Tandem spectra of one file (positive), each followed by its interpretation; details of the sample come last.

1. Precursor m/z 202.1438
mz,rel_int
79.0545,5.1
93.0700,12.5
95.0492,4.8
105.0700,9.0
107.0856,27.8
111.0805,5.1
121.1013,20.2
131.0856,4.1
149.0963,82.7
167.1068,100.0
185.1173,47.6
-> Ion C10H20NO3+, likely [M+NH4]+ of C10H16O3; structure open. Estimated probability 0.98. tR 309 s.
Possible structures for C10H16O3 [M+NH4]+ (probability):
CC(=O)CCCCC1CCC(=O)O1 (in silico), p=0.17
CC(=O)CCC1CC(=O)OC1(C)C, p=0.03
6,6-dimethyl-5-(2-oxopropyl)oxan-2-one, CC(=O)CC1CCC(=O)OC1(C)C, p=0.03
not listed, p=0.77
Peak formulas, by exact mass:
185.1173: C10H17O3+ loss of NH3
167.1068: C10H15O2+ loss of H2O + NH3
149.0963: C10H13O+ loss of 2 H2O + NH3
131.0856: C10H11+ loss of H9NO3
111.0805: C7H11O+ loss of C3H9NO2
107.0856: C8H11+ loss of C2H9NO3
105.0700: C8H9+ loss of C2H11NO3
95.0492: C6H7O+ loss of C4H13NO2
93.0700: C7H9+ loss of C3H11NO3
79.0545: C6H7+ loss of C4H13NO3

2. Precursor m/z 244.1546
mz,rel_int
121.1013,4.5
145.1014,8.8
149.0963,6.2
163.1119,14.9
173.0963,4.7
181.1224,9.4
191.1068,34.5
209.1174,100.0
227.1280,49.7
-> Composition C12H22NO4+; not identified further. Estimated probability 1.00. tR 315 s.
Peak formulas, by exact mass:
227.1280: C12H19O4+ loss of NH3
209.1174: C12H17O3+ loss of H2O + NH3
191.1068: C12H15O2+ loss of 2 H2O + NH3
181.1224: C11H17O2+ loss of CH5NO2
173.0963: C12H13O+ loss of H9NO3
163.1119: C11H15O+ loss of CH7NO3
149.0963: C10H13O+ loss of C2H9NO3
145.1014: C11H13+ loss of CH9NO4

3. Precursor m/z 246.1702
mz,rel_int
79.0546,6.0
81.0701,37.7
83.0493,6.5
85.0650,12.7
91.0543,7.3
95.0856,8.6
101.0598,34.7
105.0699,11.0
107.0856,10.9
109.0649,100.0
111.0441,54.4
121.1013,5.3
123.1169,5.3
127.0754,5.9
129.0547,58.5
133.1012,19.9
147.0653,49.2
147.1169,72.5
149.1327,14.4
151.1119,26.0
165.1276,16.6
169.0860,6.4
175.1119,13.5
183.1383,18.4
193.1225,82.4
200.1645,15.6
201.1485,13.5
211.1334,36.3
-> Composition C12H24NO4+; not identified further. Estimated probability 0.99. tR 305 s.
Peak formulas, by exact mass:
211.1334: C12H19O3+ loss of H2O + NH3
201.1485: C11H21O3+ loss of CH3NO
200.1645: C11H22NO2+ loss of CH2O2
193.1225: C12H17O2+ loss of 2 H2O + NH3
183.1383: C11H19O2+ loss of CH5NO2
175.1119: C12H15O+ loss of H9NO3
169.0860: C9H13O3+ loss of C3H11NO
165.1276: C11H17O+ loss of CH7NO3
151.1119: C10H15O+ loss of C2H9NO3
149.1327: C11H17+ loss of CH7NO4
147.1169: C11H15+ loss of CH9NO4
147.0653: C6H11O4+ loss of C6H13N
129.0547: C6H9O3+ loss of C6H15NO
127.0754: C7H11O2+ loss of C5H13NO2
123.1169: C9H15+ loss of C3H9NO4
111.0441: C6H7O2+ loss of C6H17NO2
109.0649: C7H9O+ loss of C5H15NO3
107.0856: C8H11+ loss of C4H13NO4
105.0699: C8H9+ loss of C4H15NO4
101.0598: C5H9O2+ loss of C7H15NO2
95.0856: C7H11+ loss of C5H13NO4
91.0543: C7H7+ loss of C5H17NO4
85.0650: C5H9O+ loss of C7H15NO3
83.0493: C5H7O+ loss of C7H17NO3
81.0701: C6H9+ loss of C6H15NO4
79.0546: C6H7+ loss of C6H17NO4

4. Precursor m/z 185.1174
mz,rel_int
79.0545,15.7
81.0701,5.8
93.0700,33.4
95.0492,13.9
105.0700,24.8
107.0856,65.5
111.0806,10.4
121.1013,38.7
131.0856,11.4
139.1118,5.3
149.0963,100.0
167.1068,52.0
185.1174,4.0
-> Composition C10H17O3+; not identified further. Estimated probability 1.00. tR 310 s.
Peak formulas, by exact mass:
185.1174: C10H17O3+ precursor
167.1068: C10H15O2+ loss of H2O
149.0963: C10H13O+ loss of 2 H2O
139.1118: C9H15O+ loss of CH2O2
131.0856: C10H11+ loss of 3 H2O
111.0806: C7H11O+ loss of C3H6O2
107.0856: C8H11+ loss of C2H6O3
105.0700: C8H9+ loss of C2H8O3
95.0492: C6H7O+ loss of C4H10O2
93.0700: C7H9+ loss of C3H8O3
81.0701: C6H9+ loss of C4H8O3
79.0545: C6H7+ loss of C4H10O3

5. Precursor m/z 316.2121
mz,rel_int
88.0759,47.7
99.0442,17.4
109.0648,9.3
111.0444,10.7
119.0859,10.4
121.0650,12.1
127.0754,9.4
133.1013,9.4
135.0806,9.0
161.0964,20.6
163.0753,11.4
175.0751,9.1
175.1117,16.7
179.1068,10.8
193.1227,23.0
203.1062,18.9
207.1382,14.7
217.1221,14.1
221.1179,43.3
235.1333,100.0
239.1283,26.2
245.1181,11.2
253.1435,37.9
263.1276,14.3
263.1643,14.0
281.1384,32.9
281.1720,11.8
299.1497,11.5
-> Composition C16H30NO5+; not identified further. Estimated probability 0.96. tR 321 s.
Peak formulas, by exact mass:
263.1643: C16H23O3+ loss of 2 H2O + NH3
253.1435: C14H21O4+ loss of C2H9NO
239.1283: C13H19O4+ loss of C3H11NO
235.1333: C14H19O3+ loss of C2H11NO2
221.1179: C13H17O3+ loss of C3H13NO2
217.1221: C14H17O2+ loss of C2H13NO3
207.1382: C13H19O2+ loss of C3H11NO3
203.1062: C13H15O2+ loss of C3H15NO3
163.0753: C10H11O2+ loss of C6H19NO3
161.0964: C11H13O+ loss of C5H17NO4
135.0806: C9H11O+ loss of C7H19NO4
127.0754: C7H11O2+ loss of C9H19NO3
121.0650: C8H9O+ loss of C8H21NO4
119.0859: C9H11+ loss of C7H19NO5
111.0444: C6H7O2+
109.0648: C7H9O+
99.0442: C5H7O2+

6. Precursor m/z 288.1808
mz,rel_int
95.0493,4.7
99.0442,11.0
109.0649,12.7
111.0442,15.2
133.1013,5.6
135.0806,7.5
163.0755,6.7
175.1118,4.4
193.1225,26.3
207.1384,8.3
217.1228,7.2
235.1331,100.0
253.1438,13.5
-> Composition C14H26NO5+; not identified further. Estimated probability 1.00. tR 324 s.
Peak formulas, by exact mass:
253.1438: C14H21O4+ loss of H2O + NH3
235.1331: C14H19O3+ loss of 2 H2O + NH3
217.1228: C14H17O2+ loss of H9NO3
207.1384: C13H19O2+ loss of CH7NO3
193.1225: C12H17O2+ loss of C2H9NO3
175.1118: C12H15O+ loss of C2H11NO4
135.0806: C9H11O+ loss of C5H15NO4
111.0442: C6H7O2+ loss of C8H19NO3
109.0649: C7H9O+ loss of C7H17NO4
99.0442: C5H7O2+ loss of C9H19NO3
95.0493: C6H7O+ loss of C8H19NO4

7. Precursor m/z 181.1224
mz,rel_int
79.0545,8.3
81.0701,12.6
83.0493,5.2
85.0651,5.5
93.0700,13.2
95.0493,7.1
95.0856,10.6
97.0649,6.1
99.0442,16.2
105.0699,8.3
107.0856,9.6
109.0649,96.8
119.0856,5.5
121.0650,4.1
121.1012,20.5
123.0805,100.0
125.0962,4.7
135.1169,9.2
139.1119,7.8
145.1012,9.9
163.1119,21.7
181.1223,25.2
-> Composition C11H17O2+; not identified further. Estimated probability 0.99. tR 301 s.
Peak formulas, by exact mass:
181.1223: C11H17O2+ precursor
163.1119: C11H15O+ loss of H2O
145.1012: C11H13+ loss of 2 H2O
139.1119: C9H15O+ loss of C2H2O
135.1169: C10H15+ loss of CH2O2
125.0962: C8H13O+ loss of C3H4O
123.0805: C8H11O+ loss of C3H6O
121.0650: C8H9O+ loss of C3H8O
119.0856: C9H11+ loss of C2H6O2
109.0649: C7H9O+ loss of C4H8O
107.0856: C8H11+ loss of C3H6O2
105.0699: C8H9+ loss of C3H8O2
99.0442: C5H7O2+ loss of C6H10
97.0649: C6H9O+ loss of C5H8O
95.0856: C7H11+ loss of C4H6O2
95.0493: C6H7O+ loss of C5H10O
93.0700: C7H9+ loss of C4H8O2
85.0651: C5H9O+ loss of C6H8O
83.0493: C5H7O+ loss of C6H10O
81.0701: C6H9+ loss of C5H8O2
79.0545: C6H7+ loss of C5H10O2

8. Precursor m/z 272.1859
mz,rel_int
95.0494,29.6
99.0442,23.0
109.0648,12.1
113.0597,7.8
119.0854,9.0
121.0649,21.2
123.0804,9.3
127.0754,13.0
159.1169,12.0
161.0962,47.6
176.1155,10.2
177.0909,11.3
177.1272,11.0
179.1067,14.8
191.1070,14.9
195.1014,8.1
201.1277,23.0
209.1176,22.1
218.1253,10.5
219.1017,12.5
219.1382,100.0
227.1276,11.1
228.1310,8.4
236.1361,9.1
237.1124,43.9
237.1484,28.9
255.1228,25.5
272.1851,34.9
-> Ion C14H26NO4+, likely [M+NH4]+ of C14H22O4; structure open. Estimated probability 0.98. tR 308 s.
Peak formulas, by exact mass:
272.1851: C14H26NO4+ precursor
237.1484: C14H21O3+ loss of H2O + NH3
227.1276: C12H19O4+ loss of C2H7N
219.1382: C14H19O2+ loss of 2 H2O + NH3
209.1176: C12H17O3+ loss of C2H9NO
201.1277: C14H17O+ loss of H9NO3
195.1014: C11H15O3+ loss of C3H11NO
191.1070: C12H15O2+ loss of C2H11NO2
179.1067: C11H15O2+ loss of C3H11NO2
177.1272: C12H17O+ loss of C2H9NO3
177.0909: C11H13O2+ loss of C3H13NO2
161.0962: C11H13O+ loss of C3H13NO3
159.1169: C12H15+ loss of C2H11NO4
127.0754: C7H11O2+ loss of C7H15NO2
123.0804: C8H11O+ loss of C6H15NO3
121.0649: C8H9O+ loss of C6H17NO3
119.0854: C9H11+ loss of C5H15NO4
113.0597: C6H9O2+ loss of C8H17NO2
109.0648: C7H9O+ loss of C7H17NO3
99.0442: C5H7O2+ loss of C9H19NO2
95.0494: C6H7O+ loss of C8H19NO3

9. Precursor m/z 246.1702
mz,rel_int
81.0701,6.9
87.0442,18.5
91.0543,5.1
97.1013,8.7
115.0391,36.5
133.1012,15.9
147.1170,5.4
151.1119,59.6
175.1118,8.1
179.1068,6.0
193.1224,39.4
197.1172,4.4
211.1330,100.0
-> Composition C12H24NO4+; not identified further. Estimated probability 1.00. tR 322 s.
Peak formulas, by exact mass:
211.1330: C12H19O3+ loss of H2O + NH3
197.1172: C11H17O3+ loss of CH7NO
193.1224: C12H17O2+ loss of 2 H2O + NH3
179.1068: C11H15O2+ loss of CH9NO2
175.1118: C12H15O+ loss of H9NO3
151.1119: C10H15O+ loss of C2H9NO3
147.1170: C11H15+ loss of CH9NO4
115.0391: C5H7O3+ loss of C7H17NO
97.1013: C7H13+ loss of C5H11NO4
91.0543: C7H7+ loss of C5H17NO4
87.0442: C4H7O2+ loss of C8H17NO2
81.0701: C6H9+ loss of C6H15NO4

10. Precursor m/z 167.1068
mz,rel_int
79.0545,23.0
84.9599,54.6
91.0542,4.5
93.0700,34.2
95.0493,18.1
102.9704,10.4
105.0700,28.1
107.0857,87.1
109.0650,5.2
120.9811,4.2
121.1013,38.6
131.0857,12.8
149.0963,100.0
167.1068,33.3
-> Composition C10H15O2+; not identified further. Possibly formed in the source. Estimated probability 1.00. tR 311 s.
Peak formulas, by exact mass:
167.1068: C10H15O2+ precursor
149.0963: C10H13O+ loss of H2O
131.0857: C10H11+ loss of 2 H2O
109.0650: C7H9O+ loss of C3H6O
107.0857: C8H11+ loss of C2H4O2
105.0700: C8H9+ loss of C2H6O2
95.0493: C6H7O+ loss of C4H8O
93.0700: C7H9+ loss of C3H6O2
91.0542: C7H7+ loss of C3H8O2
79.0545: C6H7+ loss of C4H8O2

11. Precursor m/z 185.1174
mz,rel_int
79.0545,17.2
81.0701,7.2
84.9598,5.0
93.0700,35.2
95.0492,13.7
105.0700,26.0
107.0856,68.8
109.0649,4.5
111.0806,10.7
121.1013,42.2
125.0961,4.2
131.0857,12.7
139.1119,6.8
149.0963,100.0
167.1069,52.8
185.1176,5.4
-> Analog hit: Loliolide | CC1(C)CC(O)CC2(C)OC(=O)C=C12 | [M+H]+ | delta -12.0000 | -C. Ion C10H17O3+, neutral C10H16O3. Treat the relationship as a lead only. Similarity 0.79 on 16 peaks. tR 303 s.
Peak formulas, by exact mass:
185.1176: C10H17O3+ precursor
167.1069: C10H15O2+ loss of H2O
149.0963: C10H13O+ loss of 2 H2O
139.1119: C9H15O+ loss of CH2O2
131.0857: C10H11+ loss of 3 H2O
125.0961: C8H13O+ loss of C2H4O2
111.0806: C7H11O+ loss of C3H6O2
109.0649: C7H9O+ loss of C3H8O2
107.0856: C8H11+ loss of C2H6O3
105.0700: C8H9+ loss of C2H8O3
95.0492: C6H7O+ loss of C4H10O2
93.0700: C7H9+ loss of C3H8O3
81.0701: C6H9+ loss of C4H8O3
79.0545: C6H7+ loss of C4H10O3

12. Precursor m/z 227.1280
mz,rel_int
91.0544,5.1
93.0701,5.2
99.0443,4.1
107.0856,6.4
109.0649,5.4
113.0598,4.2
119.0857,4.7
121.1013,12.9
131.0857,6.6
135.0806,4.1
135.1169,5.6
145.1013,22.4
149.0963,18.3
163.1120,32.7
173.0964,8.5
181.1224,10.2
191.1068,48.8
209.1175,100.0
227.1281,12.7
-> Composition C12H19O4+; not identified further. Estimated probability 1.00. tR 310 s.
Peak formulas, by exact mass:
227.1281: C12H19O4+ precursor
209.1175: C12H17O3+ loss of H2O
191.1068: C12H15O2+ loss of 2 H2O
181.1224: C11H17O2+ loss of CH2O2
173.0964: C12H13O+ loss of 3 H2O
163.1120: C11H15O+ loss of CH2O2 + H2O
149.0963: C10H13O+ loss of C2H6O3
145.1013: C11H13+ loss of CH6O4
135.1169: C10H15+ loss of C2H4O4
135.0806: C9H11O+ loss of C3H8O3
131.0857: C10H11+ loss of C2H8O4
119.0857: C9H11+ loss of C3H8O4
113.0598: C6H9O2+ loss of C6H10O2
109.0649: C7H9O+ loss of C5H10O3
107.0856: C8H11+ loss of C4H8O4
99.0443: C5H7O2+ loss of C7H12O2
93.0701: C7H9+ loss of C5H10O4
91.0544: C7H7+ loss of C5H12O4

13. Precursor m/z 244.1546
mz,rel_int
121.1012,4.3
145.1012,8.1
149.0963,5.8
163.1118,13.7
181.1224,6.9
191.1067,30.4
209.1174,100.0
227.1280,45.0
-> Composition C12H22NO4+; not identified further. Estimated probability 1.00. tR 309 s.
Peak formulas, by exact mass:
227.1280: C12H19O4+ loss of NH3
209.1174: C12H17O3+ loss of H2O + NH3
191.1067: C12H15O2+ loss of 2 H2O + NH3
181.1224: C11H17O2+ loss of CH5NO2
163.1118: C11H15O+ loss of CH7NO3
149.0963: C10H13O+ loss of C2H9NO3
145.1012: C11H13+ loss of CH9NO4

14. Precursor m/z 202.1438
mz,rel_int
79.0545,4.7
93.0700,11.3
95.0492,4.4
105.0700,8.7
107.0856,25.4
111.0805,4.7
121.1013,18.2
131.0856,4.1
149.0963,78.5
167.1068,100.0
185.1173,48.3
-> Ion C10H20NO3+, likely [M+NH4]+ of C10H16O3; structure open. Likely class: Lactones. Estimated probability 0.98. tR 303 s.
Possible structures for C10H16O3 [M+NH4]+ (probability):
CC(=O)CCCCC1CCC(=O)O1 (in silico), p=0.17
CC(=O)CCC1CC(=O)OC1(C)C, p=0.03
6,6-dimethyl-5-(2-oxopropyl)oxan-2-one, CC(=O)CC1CCC(=O)OC1(C)C, p=0.03
not listed, p=0.77
Peak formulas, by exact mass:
185.1173: C10H17O3+ loss of NH3
167.1068: C10H15O2+ loss of H2O + NH3
149.0963: C10H13O+ loss of 2 H2O + NH3
131.0856: C10H11+ loss of H9NO3
111.0805: C7H11O+ loss of C3H9NO2
107.0856: C8H11+ loss of C2H9NO3
105.0700: C8H9+ loss of C2H11NO3
95.0492: C6H7O+ loss of C4H13NO2
93.0700: C7H9+ loss of C3H11NO3
79.0545: C6H7+ loss of C4H13NO3

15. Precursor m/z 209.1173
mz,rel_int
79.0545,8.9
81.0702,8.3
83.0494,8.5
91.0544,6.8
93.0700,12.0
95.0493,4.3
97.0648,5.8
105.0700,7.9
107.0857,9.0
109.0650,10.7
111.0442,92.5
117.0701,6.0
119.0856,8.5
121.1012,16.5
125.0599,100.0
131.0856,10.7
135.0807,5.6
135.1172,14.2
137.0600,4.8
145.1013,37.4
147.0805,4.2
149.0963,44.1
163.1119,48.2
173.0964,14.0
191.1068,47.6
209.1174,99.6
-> Composition C12H17O3+; not identified further. Estimated probability 1.00. tR 308 s.
Peak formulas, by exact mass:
209.1174: C12H17O3+ precursor
191.1068: C12H15O2+ loss of H2O
173.0964: C12H13O+ loss of 2 H2O
163.1119: C11H15O+ loss of CH2O2
149.0963: C10H13O+ loss of C2H4O2
147.0805: C10H11O+ loss of C2H6O2
145.1013: C11H13+ loss of CH2O2 + H2O
137.0600: C8H9O2+ loss of C4H8O
135.1172: C10H15+ loss of C2H2O3
135.0807: C9H11O+ loss of C3H6O2
131.0856: C10H11+ loss of C2H6O3
125.0599: C7H9O2+ loss of C5H8O
119.0856: C9H11+ loss of C3H6O3
117.0701: C9H9+ loss of C3H8O3
111.0442: C6H7O2+ loss of C6H10O
109.0650: C7H9O+ loss of C5H8O2
107.0857: C8H11+ loss of C4H6O3
105.0700: C8H9+ loss of C4H8O3
97.0648: C6H9O+ loss of C6H8O2
95.0493: C6H7O+ loss of C6H10O2
93.0700: C7H9+ loss of C5H8O3
91.0544: C7H7+ loss of C5H10O3
83.0494: C5H7O+ loss of C7H10O2
81.0702: C6H9+ loss of C6H8O3
79.0545: C6H7+ loss of C6H10O3

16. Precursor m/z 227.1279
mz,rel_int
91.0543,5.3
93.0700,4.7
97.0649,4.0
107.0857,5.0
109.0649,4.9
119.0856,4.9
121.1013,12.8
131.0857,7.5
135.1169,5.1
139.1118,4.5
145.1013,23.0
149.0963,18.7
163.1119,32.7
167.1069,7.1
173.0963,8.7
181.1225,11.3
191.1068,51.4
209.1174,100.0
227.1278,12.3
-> Composition C12H19O4+; not identified further. Estimated probability 1.00. tR 317 s.
Peak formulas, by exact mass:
227.1278: C12H19O4+ precursor
209.1174: C12H17O3+ loss of H2O
191.1068: C12H15O2+ loss of 2 H2O
181.1225: C11H17O2+ loss of CH2O2
173.0963: C12H13O+ loss of 3 H2O
167.1069: C10H15O2+ loss of C2H4O2
163.1119: C11H15O+ loss of CH2O2 + H2O
149.0963: C10H13O+ loss of C2H6O3
145.1013: C11H13+ loss of CH6O4
139.1118: C9H15O+ loss of C3H4O3
135.1169: C10H15+ loss of C2H4O4
131.0857: C10H11+ loss of C2H8O4
119.0856: C9H11+ loss of C3H8O4
109.0649: C7H9O+ loss of C5H10O3
107.0857: C8H11+ loss of C4H8O4
97.0649: C6H9O+ loss of C6H10O3
93.0700: C7H9+ loss of C5H10O4
91.0543: C7H7+ loss of C5H12O4

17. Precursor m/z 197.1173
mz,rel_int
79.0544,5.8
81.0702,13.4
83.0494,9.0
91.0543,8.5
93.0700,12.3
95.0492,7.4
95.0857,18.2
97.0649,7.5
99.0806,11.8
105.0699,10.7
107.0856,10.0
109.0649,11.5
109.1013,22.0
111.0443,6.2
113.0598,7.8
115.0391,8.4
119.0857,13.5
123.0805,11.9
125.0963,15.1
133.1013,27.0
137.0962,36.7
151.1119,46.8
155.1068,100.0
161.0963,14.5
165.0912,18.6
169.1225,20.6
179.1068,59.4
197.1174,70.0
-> Composition C11H17O3+; not identified further. Estimated probability 1.00. tR 323 s.
Peak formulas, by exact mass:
197.1174: C11H17O3+ precursor
179.1068: C11H15O2+ loss of H2O
169.1225: C10H17O2+ loss of CO
165.0912: C10H13O2+ loss of CH4O
161.0963: C11H13O+ loss of 2 H2O
155.1068: C9H15O2+ loss of C2H2O
151.1119: C10H15O+ loss of CH2O2
137.0962: C9H13O+ loss of C2H4O2
125.0963: C8H13O+ loss of C3H4O2
123.0805: C8H11O+ loss of C3H6O2
119.0857: C9H11+ loss of C2H6O3
115.0391: C5H7O3+ loss of C6H10
113.0598: C6H9O2+ loss of C5H8O
111.0443: C6H7O2+ loss of C5H10O
109.1013: C8H13+ loss of C3H4O3
109.0649: C7H9O+ loss of C4H8O2
107.0856: C8H11+ loss of C3H6O3
105.0699: C8H9+ loss of C3H8O3
99.0806: C6H11O+ loss of C5H6O2
97.0649: C6H9O+ loss of C5H8O2
95.0857: C7H11+ loss of C4H6O3
95.0492: C6H7O+ loss of C5H10O2
93.0700: C7H9+ loss of C4H8O3
91.0543: C7H7+ loss of C4H10O3
83.0494: C5H7O+ loss of C6H10O2
81.0702: C6H9+ loss of C5H8O3
79.0544: C6H7+ loss of C5H10O3

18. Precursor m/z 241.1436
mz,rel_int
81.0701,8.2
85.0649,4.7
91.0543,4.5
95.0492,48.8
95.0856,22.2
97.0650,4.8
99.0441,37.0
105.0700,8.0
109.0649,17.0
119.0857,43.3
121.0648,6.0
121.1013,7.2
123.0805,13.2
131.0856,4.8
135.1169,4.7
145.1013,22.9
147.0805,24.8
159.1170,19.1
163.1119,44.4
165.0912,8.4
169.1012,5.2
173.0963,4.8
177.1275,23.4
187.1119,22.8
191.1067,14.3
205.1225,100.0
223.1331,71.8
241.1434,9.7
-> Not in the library, but it fragments like 5,8-Dihydroxy-3,5,8-trimethyl-4a,5,6,7,7a,8,9,9a-octahydroazuleno[6,5-b]furan-2(4H)-one (CC1=C2CC3C(CCC3(C)O)C(C)(O)CC2OC1=O) offset by -26.0157 = -C2H2. Likely C13H20O4, observed as [M+H]+. Treat the relationship as a lead only. tR 323 s.
Peak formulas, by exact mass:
241.1434: C13H21O4+ precursor
223.1331: C13H19O3+ loss of H2O
205.1225: C13H17O2+ loss of 2 H2O
191.1067: C12H15O2+ loss of CH6O2
187.1119: C13H15O+ loss of 3 H2O
177.1275: C12H17O+ loss of CH2O2 + H2O
173.0963: C12H13O+ loss of CH8O3
169.1012: C13H13+ loss of H8O4
165.0912: C10H13O2+ loss of C3H8O2
163.1119: C11H15O+ loss of C2H6O3
159.1170: C12H15+ loss of CH6O4
147.0805: C10H11O+ loss of C3H10O3
145.1013: C11H13+ loss of C2H8O4
135.1169: C10H15+ loss of C3H6O4
131.0856: C10H11+ loss of C3H10O4
123.0805: C8H11O+ loss of C5H10O3
121.0648: C8H9O+ loss of C5H12O3
119.0857: C9H11+ loss of C4H10O4
105.0700: C8H9+ loss of C5H12O4
99.0441: C5H7O2+ loss of C8H14O2
97.0650: C6H9O+ loss of C7H12O3
95.0856: C7H11+ loss of C6H10O4
85.0649: C5H9O+ loss of C8H12O3
81.0701: C6H9+ loss of C7H12O4

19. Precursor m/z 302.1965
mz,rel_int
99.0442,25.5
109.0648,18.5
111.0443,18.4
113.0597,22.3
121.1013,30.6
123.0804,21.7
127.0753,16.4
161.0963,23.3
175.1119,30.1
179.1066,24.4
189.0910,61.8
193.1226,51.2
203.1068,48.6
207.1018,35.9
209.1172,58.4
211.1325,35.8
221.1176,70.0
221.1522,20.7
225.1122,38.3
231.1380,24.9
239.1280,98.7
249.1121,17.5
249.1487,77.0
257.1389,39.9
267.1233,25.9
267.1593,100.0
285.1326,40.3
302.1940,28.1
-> Ion C15H28NO5+, likely [M+NH4]+ of C15H24O5; structure open. Estimated probability 0.98. tR 316 s.
Peak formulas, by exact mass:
302.1940: C15H28NO5+ precursor
267.1593: C15H23O4+ loss of H2O + NH3
257.1389: C13H21O5+ loss of C2H7N
249.1487: C15H21O3+ loss of 2 H2O + NH3
239.1280: C13H19O4+ loss of C2H9NO
231.1380: C15H19O2+ loss of H9NO3
225.1122: C12H17O4+ loss of C3H11NO
221.1176: C13H17O3+ loss of C2H11NO2
211.1325: C12H19O3+ loss of C3H9NO2
209.1172: C12H17O3+ loss of C3H11NO2
207.1018: C12H15O3+ loss of C3H13NO2
203.1068: C13H15O2+ loss of C2H13NO3
193.1226: C12H17O2+ loss of C3H11NO3
189.0910: C12H13O2+ loss of C3H15NO3
175.1119: C12H15O+ loss of C3H13NO4
161.0963: C11H13O+ loss of C4H15NO4
127.0753: C7H11O2+ loss of C8H17NO3
123.0804: C8H11O+ loss of C7H17NO4
113.0597: C6H9O2+ loss of C9H19NO3
111.0443: C6H7O2+ loss of C9H21NO3
109.0648: C7H9O+ loss of C8H19NO4
99.0442: C5H7O2+

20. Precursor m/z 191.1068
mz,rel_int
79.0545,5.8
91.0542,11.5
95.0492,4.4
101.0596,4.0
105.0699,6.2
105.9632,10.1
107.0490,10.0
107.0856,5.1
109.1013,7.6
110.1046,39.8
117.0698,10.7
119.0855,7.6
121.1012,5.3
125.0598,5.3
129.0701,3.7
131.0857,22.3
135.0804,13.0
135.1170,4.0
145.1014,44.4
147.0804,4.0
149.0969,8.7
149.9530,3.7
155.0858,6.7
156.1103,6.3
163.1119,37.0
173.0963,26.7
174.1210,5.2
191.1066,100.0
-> Composition C12H15O2+; not identified further. Estimated probability 1.00. tR 319 s.
Peak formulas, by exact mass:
191.1066: C12H15O2+ precursor
173.0963: C12H13O+ loss of H2O
163.1119: C11H15O+ loss of CO
155.0858: C12H11+ loss of 2 H2O
149.0969: C10H13O+ loss of C2H2O
147.0804: C10H11O+ loss of C2H4O
145.1014: C11H13+ loss of CH2O2
135.1170: C10H15+ loss of C2O2
135.0804: C9H11O+ loss of C3H4O
131.0857: C10H11+ loss of C2H4O2
129.0701: C10H9+ loss of C2H6O2
125.0598: C7H9O2+ loss of C5H6
119.0855: C9H11+ loss of C3H4O2
117.0698: C9H9+ loss of C3H6O2
109.1013: C8H13+ loss of C4H2O2
107.0856: C8H11+ loss of C4H4O2
107.0490: C7H7O+ loss of C5H8O
105.0699: C8H9+ loss of C4H6O2
101.0596: C5H9O2+ loss of C7H6
95.0492: C6H7O+ loss of C6H8O
91.0542: C7H7+ loss of C5H8O2
79.0545: C6H7+ loss of C6H8O2

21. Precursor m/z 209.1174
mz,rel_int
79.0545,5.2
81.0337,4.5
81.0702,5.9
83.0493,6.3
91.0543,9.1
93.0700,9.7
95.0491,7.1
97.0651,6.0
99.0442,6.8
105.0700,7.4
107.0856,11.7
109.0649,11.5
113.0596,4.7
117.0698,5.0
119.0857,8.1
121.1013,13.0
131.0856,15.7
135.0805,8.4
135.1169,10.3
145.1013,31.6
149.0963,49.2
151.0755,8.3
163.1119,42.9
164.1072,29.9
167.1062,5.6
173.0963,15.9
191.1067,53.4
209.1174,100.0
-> Composition C12H17O3+; not identified further. Estimated probability 1.00. tR 313 s.
Peak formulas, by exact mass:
209.1174: C12H17O3+ precursor
191.1067: C12H15O2+ loss of H2O
173.0963: C12H13O+ loss of 2 H2O
167.1062: C10H15O2+ loss of C2H2O
163.1119: C11H15O+ loss of CH2O2
151.0755: C9H11O2+ loss of C3H6O
149.0963: C10H13O+ loss of C2H4O2
145.1013: C11H13+ loss of CH2O2 + H2O
135.1169: C10H15+ loss of C2H2O3
135.0805: C9H11O+ loss of C3H6O2
131.0856: C10H11+ loss of C2H6O3
119.0857: C9H11+ loss of C3H6O3
117.0698: C9H9+ loss of C3H8O3
113.0596: C6H9O2+ loss of C6H8O
109.0649: C7H9O+ loss of C5H8O2
107.0856: C8H11+ loss of C4H6O3
105.0700: C8H9+ loss of C4H8O3
99.0442: C5H7O2+ loss of C7H10O
97.0651: C6H9O+ loss of C6H8O2
95.0491: C6H7O+ loss of C6H10O2
93.0700: C7H9+ loss of C5H8O3
91.0543: C7H7+ loss of C5H10O3
83.0493: C5H7O+ loss of C7H10O2
81.0702: C6H9+ loss of C6H8O3
81.0337: C5H5O+ loss of C7H12O2
79.0545: C6H7+ loss of C6H10O3

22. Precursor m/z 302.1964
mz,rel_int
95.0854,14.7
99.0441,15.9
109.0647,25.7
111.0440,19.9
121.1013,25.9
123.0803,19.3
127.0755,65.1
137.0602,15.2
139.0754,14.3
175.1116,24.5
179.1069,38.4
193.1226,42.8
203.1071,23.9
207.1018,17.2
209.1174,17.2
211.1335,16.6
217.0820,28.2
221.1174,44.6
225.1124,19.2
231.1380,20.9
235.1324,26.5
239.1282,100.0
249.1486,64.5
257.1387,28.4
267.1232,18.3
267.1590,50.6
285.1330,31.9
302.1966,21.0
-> Ion C15H28NO5+, likely [M+NH4]+ of C15H24O5; structure open. Estimated probability 1.00. tR 322 s.
Possible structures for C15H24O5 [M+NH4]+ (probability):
Dihydroartemisinin, CC1CCC2C(C)C(O)OC3OC4(C)CCC1C32OO4, p=0.12
not listed, p=0.88
Peak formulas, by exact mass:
302.1966: C15H28NO5+ precursor
267.1590: C15H23O4+ loss of H2O + NH3
257.1387: C13H21O5+ loss of C2H7N
249.1486: C15H21O3+ loss of 2 H2O + NH3
239.1282: C13H19O4+ loss of C2H9NO
235.1324: C14H19O3+ loss of CH9NO2
231.1380: C15H19O2+ loss of H9NO3
225.1124: C12H17O4+ loss of C3H11NO
221.1174: C13H17O3+ loss of C2H11NO2
211.1335: C12H19O3+ loss of C3H9NO2
209.1174: C12H17O3+ loss of C3H11NO2
207.1018: C12H15O3+ loss of C3H13NO2
203.1071: C13H15O2+ loss of C2H13NO3
193.1226: C12H17O2+ loss of C3H11NO3
175.1116: C12H15O+ loss of C3H13NO4
139.0754: C8H11O2+ loss of C7H17NO3
137.0602: C8H9O2+ loss of C7H19NO3
127.0755: C7H11O2+ loss of C8H17NO3
123.0803: C8H11O+ loss of C7H17NO4
111.0440: C6H7O2+ loss of C9H21NO3
109.0647: C7H9O+ loss of C8H19NO4
99.0441: C5H7O2+
95.0854: C7H11+

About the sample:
Source given for the study: Ocean Environmental Samples
Instrument: Q Exactive
Method: Q Exactive LC-MS
Study: 220420 PlumesBlooms EnvMetabOrbi
Accession: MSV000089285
